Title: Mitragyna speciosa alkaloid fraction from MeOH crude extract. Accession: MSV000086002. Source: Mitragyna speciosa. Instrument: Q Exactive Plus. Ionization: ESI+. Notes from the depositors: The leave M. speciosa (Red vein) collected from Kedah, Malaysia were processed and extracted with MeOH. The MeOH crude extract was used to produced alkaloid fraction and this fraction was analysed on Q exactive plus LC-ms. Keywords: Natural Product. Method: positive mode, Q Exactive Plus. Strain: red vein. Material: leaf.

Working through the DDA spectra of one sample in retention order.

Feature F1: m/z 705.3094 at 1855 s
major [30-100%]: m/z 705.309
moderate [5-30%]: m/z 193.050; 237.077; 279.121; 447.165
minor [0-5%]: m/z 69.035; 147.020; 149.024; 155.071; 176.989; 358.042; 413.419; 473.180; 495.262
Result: No annotation.

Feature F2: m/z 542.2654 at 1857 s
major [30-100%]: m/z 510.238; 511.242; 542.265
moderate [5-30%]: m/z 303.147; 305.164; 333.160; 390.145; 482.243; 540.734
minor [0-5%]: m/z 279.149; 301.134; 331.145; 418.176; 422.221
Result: No confident match or formula.

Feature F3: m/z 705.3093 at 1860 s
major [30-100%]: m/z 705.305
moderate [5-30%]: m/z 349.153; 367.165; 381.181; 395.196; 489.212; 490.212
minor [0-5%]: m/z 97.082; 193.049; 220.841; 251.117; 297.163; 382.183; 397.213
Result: Not annotated.

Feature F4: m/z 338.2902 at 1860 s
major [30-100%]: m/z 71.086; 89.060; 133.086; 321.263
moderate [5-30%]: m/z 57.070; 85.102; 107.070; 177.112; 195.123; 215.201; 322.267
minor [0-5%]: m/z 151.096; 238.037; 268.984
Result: Ion C17H40NO5+, likely [M+NH4]+ of C17H36O5; structure open.
Possible structures for C17H36O5 [M+NH4]+ (probability): 2-[2-[2-(2-nonoxyethoxy)ethoxy]ethoxy]ethanol, CCCCCCCCCOCCOCCOCCOCCO 0.29; 2-[2-[2-[2-(7-methyloctoxy)ethoxy]ethoxy]ethoxy]ethanol, CC(C)CCCCCCOCCOCCOCCOCCO 0.18; 2-[2-[2-[2-(6-methyloctoxy)ethoxy]ethoxy]ethoxy]ethanol, CCC(C)CCCCCOCCOCCOCCOCCO 0.09; none of these 0.44
Peak assignments: 57.070: C4H9+; 71.086: C5H11+; 85.102: C6H13+; 107.070: C4H11O3+; 195.123: C8H19O5+; 321.263: C17H37O5+ (loss of NH3)

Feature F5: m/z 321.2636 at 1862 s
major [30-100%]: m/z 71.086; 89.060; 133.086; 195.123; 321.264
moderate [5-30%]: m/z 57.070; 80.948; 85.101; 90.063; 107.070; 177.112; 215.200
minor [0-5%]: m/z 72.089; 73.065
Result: Ion C17H37O5+, likely [M+H]+ of C17H36O5; structure open.
Possible structures for C17H36O5 [M+H]+ (probability): 2-[2-[2-(2-nonoxyethoxy)ethoxy]ethoxy]ethanol, CCCCCCCCCOCCOCCOCCOCCO 0.30; 2-[2-[2-[2-(7-methyloctoxy)ethoxy]ethoxy]ethoxy]ethanol, CC(C)CCCCCCOCCOCCOCCOCCO 0.04; none of these 0.66
Peak assignments: 57.070: C4H9+; 71.086: C5H11+; 73.065: C4H9O+; 85.101: C6H13+; 107.070: C4H11O3+; 195.123: C8H19O5+; 215.200: C13H27O2+; 321.264: C17H37O5+ precursor

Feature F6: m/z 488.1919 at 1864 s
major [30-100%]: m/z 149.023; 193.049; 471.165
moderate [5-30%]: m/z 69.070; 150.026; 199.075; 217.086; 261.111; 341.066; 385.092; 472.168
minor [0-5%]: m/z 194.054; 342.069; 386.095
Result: Ion C25H30NO9+, likely [M+NH4]+ of C25H26O9; structure open.
Peak assignments: 69.070: C5H9+; 149.023: C8H5O3+; 193.049: C10H9O4+; 199.075: C13H11O2+; 217.086: C13H13O3+; 261.111: C15H17O4+; 341.066: C18H13O7+; 385.092: C20H17O8+; 471.165: C25H27O9+ (loss of NH3)

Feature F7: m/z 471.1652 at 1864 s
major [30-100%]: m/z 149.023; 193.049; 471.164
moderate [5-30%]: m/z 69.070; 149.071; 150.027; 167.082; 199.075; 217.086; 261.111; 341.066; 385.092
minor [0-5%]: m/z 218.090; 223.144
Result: The ion is C25H27O9+. Another ion of the same compound would help confirm this.
Peak assignments: 69.070: C5H9+; 149.023: C8H5O3+; 193.049: C10H9O4+; 199.075: C13H11O2+; 217.086: C13H13O3+; 261.111: C15H17O4+; 341.066: C18H13O7+; 385.092: C20H17O8+ (loss of C5H10O); 471.164: C25H27O9+ precursor

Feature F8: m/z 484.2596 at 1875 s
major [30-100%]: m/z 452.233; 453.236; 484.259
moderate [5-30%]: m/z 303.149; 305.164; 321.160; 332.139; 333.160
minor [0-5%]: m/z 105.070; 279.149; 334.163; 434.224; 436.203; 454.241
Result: Ion C30H34N3O3+, likely [M+H]+ of C30H33N3O3; structure open.
Peak assignments: 105.070: C8H9+; 303.149: C20H19N2O+; 305.164: C20H21N2O+; 321.160: C20H21N2O2+; 332.139: C20H18N3O2+; 333.160: C21H21N2O2+; 434.224: C29H28N3O+ (loss of CH6O2); 452.233: C29H30N3O2+ (loss of CH4O); 484.259: C30H34N3O3+ precursor

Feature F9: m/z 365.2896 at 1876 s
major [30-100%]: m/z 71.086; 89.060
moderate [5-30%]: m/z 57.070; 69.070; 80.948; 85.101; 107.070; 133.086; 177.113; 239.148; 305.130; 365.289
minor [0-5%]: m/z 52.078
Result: The ion is C19H41O6+.
Peak assignments: 57.070: C4H9+; 69.070: C5H9+; 71.086: C5H11+; 85.101: C6H13+; 89.060: C4H9O2+; 107.070: C4H11O3+; 133.086: C6H13O3+; 177.113: C8H17O4+; 239.148: C10H23O6+; 365.289: C19H41O6+ precursor

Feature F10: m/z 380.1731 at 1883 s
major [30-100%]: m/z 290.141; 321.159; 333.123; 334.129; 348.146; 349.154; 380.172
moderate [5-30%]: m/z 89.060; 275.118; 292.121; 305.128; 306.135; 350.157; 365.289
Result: Level 4: C17H23FN5O4+.
Peak assignments: 275.118: C15H16FN2O2+; 334.129: C15H17FN5O3+ (loss of C2H6O); 348.146: C16H19FN5O3+ (loss of CH4O); 349.154: C16H20FN5O3+•; 380.172: C17H23FN5O4+ precursor

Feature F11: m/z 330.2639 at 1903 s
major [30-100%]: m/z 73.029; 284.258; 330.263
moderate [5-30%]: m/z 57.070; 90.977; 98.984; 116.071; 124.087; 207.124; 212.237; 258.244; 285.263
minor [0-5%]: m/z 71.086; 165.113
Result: The ion is C18H36NO4+.
Peak assignments: 57.070: C4H9+; 71.086: C5H11+; 73.029: C3H5O2+; 116.071: C5H10NO2+; 165.113: C7H17O4+; 212.237: C14H30N+; 258.244: C15H32NO2+ (loss of C3H4O2); 284.258: C17H34NO2+ (loss of CH2O2); 330.263: C18H36NO4+ precursor

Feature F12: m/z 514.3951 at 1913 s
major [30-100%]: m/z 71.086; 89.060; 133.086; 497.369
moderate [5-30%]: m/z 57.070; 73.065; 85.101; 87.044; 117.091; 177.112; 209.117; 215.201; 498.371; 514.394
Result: Ion C25H56NO9+, likely [M+NH4]+ of C25H52O9; structure open.
Possible structures for C25H52O9 [M+NH4]+ (probability): CCCCCCCCCOCCOCCOCCOCCOCCOCCOCCOCCO 0.46; CC(C)CCCCCCOCCOCCOCCOCCOCCOCCOCCOCCO (in silico) 0.03; none of these 0.51
Peak assignments: 57.070: C4H9+; 71.086: C5H11+; 73.065: C4H9O+; 85.101: C6H13+; 87.044: C4H7O2+; 89.060: C4H9O2+; 117.091: C6H13O2+; 133.086: C6H13O3+; 177.112: C8H17O4+; 209.117: C12H17O3+; 215.201: C13H27O2+; 497.369: C25H53O9+ (loss of NH3); 514.394: C25H56NO9+ precursor
